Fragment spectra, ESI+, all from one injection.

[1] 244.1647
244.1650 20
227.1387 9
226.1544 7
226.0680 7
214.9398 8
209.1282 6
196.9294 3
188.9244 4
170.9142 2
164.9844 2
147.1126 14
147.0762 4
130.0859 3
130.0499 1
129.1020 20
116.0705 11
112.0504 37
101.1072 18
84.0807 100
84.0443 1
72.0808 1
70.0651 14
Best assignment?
Tentative: Lysylproline (C11H21N3O3, [M+H]+), NCCCCC(N)C(=O)N1CCCC1C(=O)O, or a close isomer. Class: Organic acids and derivatives > Carboxylic acids and derivatives. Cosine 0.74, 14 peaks. RT 0.7 min.
Assigned peaks: 244.1650 = C11H22N3O3+ precursor | 227.1387 = C11H19N2O3+ (loss of NH3) | 226.1544 = C11H20N3O2+ (loss of H2O) | 209.1282 = C11H17N2O2+ (loss of H2O + NH3) | 147.1126 = C6H15N2O2+ (loss of C5H7NO) | 130.0859 = C6H12NO2+ | 129.1020 = C6H13N2O+ | 116.0705 = C5H10NO2+ | 112.0504 = C4H6N3O+ | 101.1072 = C5H13N2+ | 84.0807 = C5H10N+ | 84.0443 = C4H6NO+ | 72.0808 = C4H10N+ | 70.0651 = C4H8N+

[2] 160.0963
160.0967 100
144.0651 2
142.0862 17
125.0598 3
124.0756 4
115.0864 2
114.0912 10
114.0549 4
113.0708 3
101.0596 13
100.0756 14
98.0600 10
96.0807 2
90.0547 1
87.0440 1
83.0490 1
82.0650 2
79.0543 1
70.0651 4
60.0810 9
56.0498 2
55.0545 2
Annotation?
Composition C7H14NO3+; not identified further. Confidence 1.00. RT 0.7 min.
Assigned peaks: 160.0967 = C7H14NO3+ precursor | 144.0651 = C6H10NO3+ (loss of CH4) | 142.0862 = C7H12NO2+ (loss of H2O) | 125.0598 = C7H9O2+ (loss of H2O + NH3) | 124.0756 = C7H10NO+ (loss of 2 H2O) | 114.0912 = C6H12NO+ (loss of CH2O2) | 114.0549 = C5H8NO2+ (loss of C2H6O) | 101.0596 = C5H9O2+ (loss of C2H5NO) | 100.0756 = C5H10NO+ (loss of C2H4O2) | 98.0600 = C5H8NO+ (loss of C2H6O2) | 96.0807 = C6H10N+ (loss of CH2O2 + H2O) | 90.0547 = C3H8NO2+ (loss of C4H6O) | 87.0440 = C4H7O2+ (loss of C3H7NO) | 83.0490 = C5H7O+ (loss of C2H7NO2) | 82.0650 = C5H8N+ (loss of C2H6O3) | 79.0543 = C6H7+ (loss of CH7NO3) | 70.0651 = C4H8N+ (loss of C3H6O3) | 60.0810 = C3H10N+ | 56.0498 = C3H6N+ | 55.0545 = C4H7+

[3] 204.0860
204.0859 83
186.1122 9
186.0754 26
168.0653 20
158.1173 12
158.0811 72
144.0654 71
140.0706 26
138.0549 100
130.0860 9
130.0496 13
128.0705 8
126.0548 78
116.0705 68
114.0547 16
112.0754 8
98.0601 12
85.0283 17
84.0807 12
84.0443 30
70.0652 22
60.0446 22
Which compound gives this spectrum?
Composition C8H14NO5+; not identified further. Confidence 1.00. RT 0.7 min.
Assigned peaks: 204.0859 = C8H14NO5+ precursor | 186.0754 = C8H12NO4+ (loss of H2O) | 168.0653 = C8H10NO3+ (loss of 2 H2O) | 158.0811 = C7H12NO3+ (loss of CH2O2) | 144.0654 = C6H10NO3+ (loss of C2H4O2) | 140.0706 = C7H10NO2+ (loss of CH2O2 + H2O) | 138.0549 = C7H8NO2+ (loss of CH6O3) | 130.0860 = C6H12NO2+ (loss of C2H2O3) | 130.0496 = C5H8NO3+ (loss of C3H6O2) | 128.0705 = C6H10NO2+ (loss of C2H4O3) | 126.0548 = C6H8NO2+ (loss of C2H6O3) | 116.0705 = C5H10NO2+ (loss of C3H4O3) | 114.0547 = C5H8NO2+ (loss of C3H6O3) | 112.0754 = C6H10NO+ (loss of C2H4O4) | 98.0601 = C5H8NO+ | 85.0283 = C4H5O2+ | 84.0807 = C5H10N+ | 84.0443 = C4H6NO+ | 70.0652 = C4H8N+ | 60.0446 = C2H6NO+

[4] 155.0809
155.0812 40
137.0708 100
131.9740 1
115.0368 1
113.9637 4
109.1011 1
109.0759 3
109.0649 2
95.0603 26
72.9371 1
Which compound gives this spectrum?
C7H11N2O2+; most likely C7H10N2O2 as [M+H]+. No structure assigned. Confidence 0.88. RT 0.7 min.
Assigned peaks: 155.0812 = C7H11N2O2+ precursor | 137.0708 = C7H9N2O+ (loss of H2O) | 95.0603 = C5H7N2+ (loss of C2H4O2)

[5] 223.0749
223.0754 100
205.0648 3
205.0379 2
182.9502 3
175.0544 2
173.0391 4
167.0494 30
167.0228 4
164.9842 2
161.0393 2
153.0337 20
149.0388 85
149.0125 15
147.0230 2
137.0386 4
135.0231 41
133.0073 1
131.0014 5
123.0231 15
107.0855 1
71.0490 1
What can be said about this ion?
Composition C10H16NaO2S+; not identified further. Another ion of the same compound would help confirm this. Confidence 0.90. RT 1.0 min.
Assigned peaks: 223.0754 = C10H16NaO2S+ precursor | 167.0494 = C7H12NaOS+ (loss of C3H4O) | 153.0337 = C6H10NaOS+ (loss of C4H6O) | 149.0388 = C7H10NaS+ (loss of C3H6O2) | 137.0386 = C6H10NaS+ (loss of C4H6O2) | 135.0231 = C6H8NaS+ (loss of C4H8O2) | 123.0231 = C5H8NaS+

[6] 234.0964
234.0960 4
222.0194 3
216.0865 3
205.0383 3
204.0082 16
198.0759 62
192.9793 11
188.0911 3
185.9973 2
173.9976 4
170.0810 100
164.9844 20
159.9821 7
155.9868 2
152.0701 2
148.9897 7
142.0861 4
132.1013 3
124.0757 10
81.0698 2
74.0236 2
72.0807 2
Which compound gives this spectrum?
C9H16NO6+; most likely C9H15NO6 as [M+H]+. No structure assigned. Class: Carboxylic acids and derivatives. Confidence 1.00. RT 1.0 min.
Candidates for C9H15NO6 [M+H]+, with the chance of each: NC(CC(CCCC(=O)O)C(=O)O)C(=O)O (in silico) (0.11) | NC(CCC(CCC(=O)O)C(=O)O)C(=O)O (in silico) (0.03) | other (0.86)
Assigned peaks: 234.0960 = C9H16NO6+ precursor | 198.0759 = C9H12NO4+ (loss of 2 H2O) | 170.0810 = C8H12NO3+ (loss of CH2O2 + H2O) | 142.0861 = C7H12NO2+ (loss of C2H4O4) | 124.0757 = C7H10NO+

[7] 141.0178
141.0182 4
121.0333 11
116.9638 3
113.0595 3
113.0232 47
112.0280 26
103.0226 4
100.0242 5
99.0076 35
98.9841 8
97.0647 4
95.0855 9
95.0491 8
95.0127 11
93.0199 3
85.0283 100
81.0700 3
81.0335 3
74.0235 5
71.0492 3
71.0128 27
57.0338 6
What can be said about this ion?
Composition C6H5O4+; not identified further. Confidence 0.99. RT 1.3 min.
Assigned peaks: 141.0182 = C6H5O4+ precursor | 113.0232 = C5H5O3+ (loss of CO) | 99.0076 = C4H3O3+ (loss of C2H2O) | 95.0127 = C5H3O2+ (loss of CH2O2) | 85.0283 = C4H5O2+ (loss of C2O2) | 71.0128 = C3H3O2+ (loss of C3H2O2) | 57.0338 = C3H5O+ (loss of C3O3)

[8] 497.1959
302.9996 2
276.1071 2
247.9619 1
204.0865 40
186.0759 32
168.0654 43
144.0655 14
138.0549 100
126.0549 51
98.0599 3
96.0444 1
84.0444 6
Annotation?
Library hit: (NAG)(NAM)-None; C19H32N2O13; [M+H]+; CC(=O)NC1C(OC2C(CO)OC(O)C(NC(C)=O)C2OC(C)C(=O)O)OC(CO)C(O)C1O. Compound class: Organic oxygen compounds / Organooxygen compounds. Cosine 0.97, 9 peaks. RT 1.4 min.
Assigned peaks: 276.1071 = C11H18NO7+ | 204.0865 = C8H14NO5+ HexNAc oxonium | 186.0759 = C8H12NO4+ | 168.0654 = C8H10NO3+ | 144.0655 = C6H10NO3+ | 138.0549 = C7H8NO2+ | 126.0549 = C6H8NO2+ | 98.0599 = C5H8NO+ | 84.0444 = C4H6NO+

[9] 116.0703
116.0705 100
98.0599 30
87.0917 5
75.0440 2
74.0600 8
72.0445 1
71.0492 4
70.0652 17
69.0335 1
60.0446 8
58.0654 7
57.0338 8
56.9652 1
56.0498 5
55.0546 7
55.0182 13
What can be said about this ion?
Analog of 5-aminolevulinic acid (NCC(=O)CCC(=O)O); mass difference -15.9949, -O. (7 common, 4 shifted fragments) Likely C5H9NO2, observed as [M+H]+. The link is tentative. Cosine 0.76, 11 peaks. RT 1.5 min.
Assigned peaks: 116.0705 = C5H10NO2+ precursor | 98.0599 = C5H8NO+ (loss of H2O) | 72.0445 = C3H6NO+ (loss of C2H4O) | 71.0492 = C4H7O+ (loss of CH3NO) | 70.0652 = C4H8N+ (loss of CH2O2) | 69.0335 = C4H5O+ (loss of CH5NO) | 60.0446 = C2H6NO+ (loss of C3H4O) | 58.0654 = C3H8N+ (loss of C2H2O2) | 57.0338 = C3H5O+ (loss of C2H5NO) | 56.0498 = C3H6N+ (loss of C2H4O2) | 55.0546 = C4H7+ (loss of CH3NO2) | 55.0182 = C3H3O+ (loss of C2H7NO)

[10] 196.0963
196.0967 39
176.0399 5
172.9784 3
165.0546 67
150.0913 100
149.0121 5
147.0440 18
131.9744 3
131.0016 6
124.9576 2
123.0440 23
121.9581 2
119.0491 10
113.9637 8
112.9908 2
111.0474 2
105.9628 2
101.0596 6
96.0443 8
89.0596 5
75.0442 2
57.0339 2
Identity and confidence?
Tentative: N-Methyltyrosine (C10H13NO3, [M+H]+), CNC(Cc1ccc(O)cc1)C(=O)O, or a close isomer. (Carboxylic acids and derivatives). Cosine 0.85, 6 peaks. RT 1.5 min.
Assigned peaks: 196.0967 = C10H14NO3+ precursor | 165.0546 = C9H9O3+ (loss of CH5N) | 150.0913 = C9H12NO+ (loss of CH2O2) | 147.0440 = C9H7O2+ (loss of CH7NO) | 123.0440 = C7H7O2+ (loss of C3H7NO) | 119.0491 = C8H7O+ (loss of C2H7NO2)

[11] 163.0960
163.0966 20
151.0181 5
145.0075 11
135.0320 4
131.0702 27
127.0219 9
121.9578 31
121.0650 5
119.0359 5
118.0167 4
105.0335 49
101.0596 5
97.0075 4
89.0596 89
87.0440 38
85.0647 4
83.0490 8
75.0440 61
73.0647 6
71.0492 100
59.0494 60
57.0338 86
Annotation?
C7H15O4+; most likely C7H14O4 as [M+H]+. No structure assigned. Confidence 0.81. RT 1.8 min.
Assigned peaks: 163.0966 = C7H15O4+ precursor | 131.0702 = C6H11O3+ (loss of CH4O) | 101.0596 = C5H9O2+ (loss of C2H6O2) | 89.0596 = C4H9O2+ (loss of C3H6O2) | 87.0440 = C4H7O2+ (loss of C3H8O2) | 83.0490 = C5H7O+ (loss of C2H8O3) | 75.0440 = C3H7O2+ (loss of C4H8O2) | 73.0647 = C4H9O+ (loss of C3H6O3) | 71.0492 = C4H7O+ (loss of C3H8O3) | 59.0494 = C3H7O+ | 57.0338 = C3H5O+

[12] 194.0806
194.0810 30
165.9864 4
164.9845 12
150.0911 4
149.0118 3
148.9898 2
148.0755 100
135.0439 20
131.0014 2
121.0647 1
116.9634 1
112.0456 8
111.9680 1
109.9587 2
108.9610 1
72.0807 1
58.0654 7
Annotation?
Composition C10H12NO3+; not identified further. Confidence 0.99. RT 1.8 min.
Assigned peaks: 194.0810 = C10H12NO3+ precursor | 150.0911 = C9H12NO+ (loss of CO2) | 148.0755 = C9H10NO+ (loss of CH2O2) | 135.0439 = C8H7O2+ (loss of C2H5NO) | 58.0654 = C3H8N+

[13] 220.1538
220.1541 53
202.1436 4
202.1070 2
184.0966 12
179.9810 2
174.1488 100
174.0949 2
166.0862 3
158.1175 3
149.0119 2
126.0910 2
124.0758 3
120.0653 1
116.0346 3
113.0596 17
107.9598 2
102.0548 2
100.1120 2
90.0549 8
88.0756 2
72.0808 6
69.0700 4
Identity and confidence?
C10H22NO4+; most likely C10H21NO4 as [M+H]+. No structure assigned. Class: Carboxylic acids and derivatives. Confidence 0.94. RT 2.0 min.
Assigned peaks: 220.1541 = C10H22NO4+ precursor | 202.1436 = C10H20NO3+ (loss of H2O) | 174.1488 = C9H20NO2+ (loss of CH2O2) | 113.0596 = C6H9O2+ | 90.0549 = C3H8NO2+ | 72.0808 = C4H10N+

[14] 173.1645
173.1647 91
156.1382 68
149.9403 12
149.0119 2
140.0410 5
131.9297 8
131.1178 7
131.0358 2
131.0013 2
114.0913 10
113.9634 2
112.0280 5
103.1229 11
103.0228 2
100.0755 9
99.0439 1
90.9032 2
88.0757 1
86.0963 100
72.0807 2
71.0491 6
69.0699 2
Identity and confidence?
C9H21N2O+; most likely C9H20N2O as [M+H]+. No structure assigned. Class: Carboximidic acids and derivatives. Confidence 0.97. RT 2.2 min.
Candidates for C9H20N2O [M+H]+, with the chance of each: N-(5-aminopentyl)butanamide, CCCC(=O)NCCCCCN (in silico) (0.11) | N-(5-aminopentyl)-2-methylpropanamide, CC(C)C(=O)NCCCCCN (0.05) | other (0.84)
Assigned peaks: 173.1647 = C9H21N2O+ precursor | 156.1382 = C9H18NO+ (loss of NH3) | 131.1178 = C6H15N2O+ (loss of C3H6) | 114.0913 = C6H12NO+ (loss of C3H9N) | 103.1229 = C5H15N2+ (loss of C4H6O) | 100.0755 = C5H10NO+ (loss of C4H11N) | 86.0963 = C5H12N+ (loss of C4H9NO) | 71.0491 = C4H7O+

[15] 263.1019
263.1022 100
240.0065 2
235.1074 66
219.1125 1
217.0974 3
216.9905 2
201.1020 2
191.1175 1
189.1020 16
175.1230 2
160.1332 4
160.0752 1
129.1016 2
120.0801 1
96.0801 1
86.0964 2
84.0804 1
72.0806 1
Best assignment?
Composition C13H15N2O4+; not identified further. Confidence 0.92. RT 2.2 min.
Assigned peaks: 263.1022 = C13H15N2O4+ precursor | 235.1074 = C12H15N2O3+ (loss of CO) | 217.0974 = C12H13N2O2+ (loss of CH2O2) | 189.1020 = C11H13N2O+ (loss of C2H2O3)

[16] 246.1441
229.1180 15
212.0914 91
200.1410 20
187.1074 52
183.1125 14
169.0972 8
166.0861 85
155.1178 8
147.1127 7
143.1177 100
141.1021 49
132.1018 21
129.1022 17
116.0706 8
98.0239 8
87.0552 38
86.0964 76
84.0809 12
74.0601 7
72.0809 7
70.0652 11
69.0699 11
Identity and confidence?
Level 3: related to the [M+H]+ ion of aspartylleucine, CC(C)CC(NC(=O)C(N)CC(=O)O)C(=O)O, with +HN -O (-0.9840 Da). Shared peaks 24, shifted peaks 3. So [M+H]+ of C10H19N3O4. The link is tentative. RT 2.3 min.
Assigned peaks: 229.1180 = C10H17N2O4+ (loss of NH3) | 187.1074 = C8H15N2O3+ (loss of C2H5NO) | 183.1125 = C9H15N2O2+ (loss of CH5NO2) | 169.0972 = C8H13N2O2+ (loss of C2H7NO2) | 166.0861 = C9H12NO2+ (loss of CH8N2O2) | 155.1178 = C8H15N2O+ (loss of C2H5NO3) | 143.1177 = C7H15N2O+ | 141.1021 = C7H13N2O+ | 132.1018 = C6H14NO2+ | 129.1022 = C6H13N2O+ | 116.0706 = C5H10NO2+ | 98.0239 = C4H4NO2+ | 87.0552 = C3H7N2O+ | 86.0964 = C5H12N+ | 84.0809 = C5H10N+ | 74.0601 = C3H8NO+ | 72.0809 = C4H10N+ | 70.0652 = C4H8N+ | 69.0699 = C5H9+

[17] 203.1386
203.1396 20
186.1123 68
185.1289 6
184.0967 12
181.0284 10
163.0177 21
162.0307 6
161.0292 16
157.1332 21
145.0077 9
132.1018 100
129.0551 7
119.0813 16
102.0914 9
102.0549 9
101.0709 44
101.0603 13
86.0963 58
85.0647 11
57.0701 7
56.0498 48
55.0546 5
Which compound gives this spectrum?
C9H19N2O3+; most likely C9H18N2O3 as [M+H]+. No structure assigned. Class: Carboxylic acids and derivatives. Confidence 0.95. RT 2.4 min.
Candidates for C9H18N2O3 [M+H]+, with the chance of each: CCCCC(=O)NC(CCN)C(=O)O (in silico) (0.20) | 2-amino-4-(pentanoylamino)butanoic acid, CCCCC(=O)NCCC(N)C(=O)O (0.05) | other (0.75)
Assigned peaks: 203.1396 = C9H19N2O3+ precursor | 186.1123 = C9H16NO3+ (loss of NH3) | 185.1289 = C9H17N2O2+ (loss of H2O) | 157.1332 = C8H17N2O+ (loss of CH2O2) | 132.1018 = C6H14NO2+ (loss of C3H5NO) | 129.0551 = C6H9O3+ (loss of C3H10N2) | 119.0813 = C4H11N2O2+ (loss of C5H8O) | 102.0914 = C5H12NO+ | 102.0549 = C4H8NO2+ | 101.0709 = C4H9N2O+ | 101.0603 = C5H9O2+ | 86.0963 = C5H12N+ | 85.0647 = C5H9O+ | 57.0701 = C4H9+ | 56.0498 = C3H6N+ | 55.0546 = C4H7+

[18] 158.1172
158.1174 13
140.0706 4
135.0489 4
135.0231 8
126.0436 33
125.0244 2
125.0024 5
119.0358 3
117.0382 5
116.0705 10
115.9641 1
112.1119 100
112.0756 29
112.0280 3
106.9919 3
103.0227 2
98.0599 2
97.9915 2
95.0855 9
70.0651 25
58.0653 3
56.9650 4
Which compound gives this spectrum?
C8H16NO2+; most likely C8H15NO2 as [M+H]+. No structure assigned. Class: Carboxylic acids and derivatives. Confidence 0.90. RT 2.4 min.
Assigned peaks: 158.1174 = C8H16NO2+ precursor | 116.0705 = C5H10NO2+ (loss of C3H6) | 112.1119 = C7H14N+ (loss of CH2O2) | 112.0756 = C6H10NO+ (loss of C2H6O) | 95.0855 = C7H11+ (loss of CH5NO2) | 70.0651 = C4H8N+ (loss of C4H8O2)

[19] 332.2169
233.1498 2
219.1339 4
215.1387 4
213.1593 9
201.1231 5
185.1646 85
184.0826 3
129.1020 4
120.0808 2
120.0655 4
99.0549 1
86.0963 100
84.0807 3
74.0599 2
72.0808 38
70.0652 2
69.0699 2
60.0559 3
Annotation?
Level 3: related to the [M+H]+ ion of H-Leu-Ile-OH, CCC(C)C(NC(=O)C(N)CC(C)C)C(=O)O, with +C3H5NO2 (+87.0320 Da). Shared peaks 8, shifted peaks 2. Likely C15H29N3O5, observed as [M+H]+. The link is tentative. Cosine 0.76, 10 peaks. RT 2.4 min.
Assigned peaks: 233.1498 = C10H21N2O4+ (loss of C5H9NO) | 219.1339 = C9H19N2O4+ | 185.1646 = C10H21N2O+ | 129.1020 = C6H13N2O+ | 120.0808 = C8H10N+ | 86.0963 = C5H12N+ | 84.0807 = C5H10N+ | 72.0808 = C4H10N+ | 70.0652 = C4H8N+ | 69.0699 = C5H9+

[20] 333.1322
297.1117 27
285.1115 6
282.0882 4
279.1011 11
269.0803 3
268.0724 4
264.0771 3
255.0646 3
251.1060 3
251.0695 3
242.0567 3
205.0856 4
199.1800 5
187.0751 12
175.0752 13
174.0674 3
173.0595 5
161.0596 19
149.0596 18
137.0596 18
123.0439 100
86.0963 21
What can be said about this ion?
Level 4: C18H21O6+. RT 2.5 min.
Assigned peaks: 297.1117 = C18H17O4+ (loss of 2 H2O) | 285.1115 = C17H17O4+ (loss of CH4O2) | 279.1011 = C18H15O3+ (loss of 3 H2O) | 187.0751 = C12H11O2+ | 175.0752 = C11H11O2+ | 173.0595 = C11H9O2+ | 161.0596 = C10H9O2+ | 149.0596 = C9H9O2+ | 137.0596 = C8H9O2+ | 123.0439 = C7H7O2+

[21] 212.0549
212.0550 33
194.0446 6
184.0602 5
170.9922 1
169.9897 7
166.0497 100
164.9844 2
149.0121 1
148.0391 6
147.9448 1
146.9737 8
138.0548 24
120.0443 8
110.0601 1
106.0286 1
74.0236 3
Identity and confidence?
Ion formula probably C9H10NO5+. Confidence 0.80. RT 2.5 min.
Candidates for C9H9NO5 [M+H]+, with the chance of each: Betalamic acid, O=CC=C1C=C(C(=O)O)NC(C(=O)O)C1 (0.16) | O=CC(C(=O)O)=C1C=CNC(C(=O)O)C1 (0.12) | O=C(O)C(=O)C=CC1=CNC(C(=O)O)C1 (0.12) | other (0.60)
Assigned peaks: 212.0550 = C9H10NO5+ precursor | 194.0446 = C9H8NO4+ (loss of H2O) | 184.0602 = C8H10NO4+ (loss of CO) | 166.0497 = C8H8NO3+ (loss of CH2O2) | 148.0391 = C8H6NO2+ (loss of CH2O2 + H2O) | 138.0548 = C7H8NO2+ (loss of C2H2O3) | 120.0443 = C7H6NO+ (loss of C2H4O4)

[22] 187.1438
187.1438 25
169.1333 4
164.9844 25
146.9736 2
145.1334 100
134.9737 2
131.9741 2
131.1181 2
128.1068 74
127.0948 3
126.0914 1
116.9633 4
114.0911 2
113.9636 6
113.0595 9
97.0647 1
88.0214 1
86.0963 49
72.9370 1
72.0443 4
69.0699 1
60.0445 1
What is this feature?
[M+H]+ of N-(5-acetamidopentyl)acetamide (C9H18N2O2); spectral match. CC(=O)NCCCCCNC(C)=O. Compound class: Organic acids and derivatives / Carboxylic acids and derivatives. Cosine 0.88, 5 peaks. RT 2.5 min.
Assigned peaks: 187.1438 = C9H19N2O2+ precursor | 169.1333 = C9H17N2O+ (loss of H2O) | 145.1334 = C7H17N2O+ (loss of C2H2O) | 128.1068 = C7H14NO+ (loss of C2H5NO) | 86.0963 = C5H12N+ | 72.0443 = C3H6NO+ | 69.0699 = C5H9+ | 60.0445 = C2H6NO+

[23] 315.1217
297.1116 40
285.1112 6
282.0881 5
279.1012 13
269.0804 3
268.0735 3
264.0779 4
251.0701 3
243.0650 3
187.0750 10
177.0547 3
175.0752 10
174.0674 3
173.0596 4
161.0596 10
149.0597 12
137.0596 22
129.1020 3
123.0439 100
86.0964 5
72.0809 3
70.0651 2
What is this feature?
C18H19O5+; most likely C18H18O5 as [M+H]+. No structure assigned. Confidence 0.75. RT 2.5 min.
Assigned peaks: 297.1116 = C18H17O4+ (loss of H2O) | 285.1112 = C17H17O4+ (loss of CH2O) | 279.1012 = C18H15O3+ (loss of 2 H2O) | 187.0750 = C12H11O2+ | 175.0752 = C11H11O2+ | 173.0596 = C11H9O2+ | 161.0596 = C10H9O2+ | 149.0597 = C9H9O2+ | 137.0596 = C8H9O2+ | 123.0439 = C7H7O2+

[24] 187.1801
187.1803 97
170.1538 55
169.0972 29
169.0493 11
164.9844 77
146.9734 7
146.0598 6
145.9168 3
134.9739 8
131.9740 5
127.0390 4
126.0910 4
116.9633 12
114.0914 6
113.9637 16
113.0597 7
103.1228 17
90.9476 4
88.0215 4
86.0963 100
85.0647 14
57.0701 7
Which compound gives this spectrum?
C10H23N2O+; most likely C10H22N2O as [M+H]+. No structure assigned. Class: Carboximidic acids and derivatives. Confidence 0.97. RT 2.6 min.
Assigned peaks: 187.1803 = C10H23N2O+ precursor | 170.1538 = C10H20NO+ (loss of NH3) | 114.0914 = C6H12NO+ (loss of C4H11N) | 103.1228 = C5H15N2+ (loss of C5H8O) | 86.0963 = C5H12N+ | 85.0647 = C5H9O+ | 57.0701 = C4H9+

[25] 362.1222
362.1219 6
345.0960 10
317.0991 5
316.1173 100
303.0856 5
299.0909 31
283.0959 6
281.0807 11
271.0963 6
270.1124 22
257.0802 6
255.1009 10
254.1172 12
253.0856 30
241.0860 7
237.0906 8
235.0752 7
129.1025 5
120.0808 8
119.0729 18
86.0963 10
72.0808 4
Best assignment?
Composition C18H20NO7+; not identified further. Confidence 0.99. RT 2.7 min.
Assigned peaks: 362.1219 = C18H20NO7+ precursor | 345.0960 = C18H17O7+ (loss of NH3) | 316.1173 = C17H18NO5+ (loss of CH2O2) | 303.0856 = C16H15O6+ (loss of C2H5NO) | 299.0909 = C17H15O5+ (loss of CH5NO2) | 283.0959 = C17H15O4+ (loss of CH5NO3) | 281.0807 = C17H13O4+ (loss of CH7NO3) | 271.0963 = C16H15O4+ (loss of C2H5NO3) | 270.1124 = C16H16NO3+ (loss of C2H4O4) | 257.0802 = C15H13O4+ | 255.1009 = C16H15O3+ | 254.1172 = C16H16NO2+ | 253.0856 = C16H13O3+ | 241.0860 = C15H13O3+ | 237.0906 = C16H13O2+ | 235.0752 = C16H11O2+ | 120.0808 = C8H10N+ | 119.0729 = C8H9N+• | 86.0963 = C5H12N+ | 72.0808 = C4H10N+

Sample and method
Sample origin: Mandrillus sphinx
Acquired on: Q Exactive
Preparation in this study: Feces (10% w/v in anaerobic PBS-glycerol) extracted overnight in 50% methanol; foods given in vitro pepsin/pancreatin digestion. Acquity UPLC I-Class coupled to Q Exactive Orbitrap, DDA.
Material: feces
Extract: 50% methanol
Method: LC-MS/MS, Q Exactive, DDA
Project: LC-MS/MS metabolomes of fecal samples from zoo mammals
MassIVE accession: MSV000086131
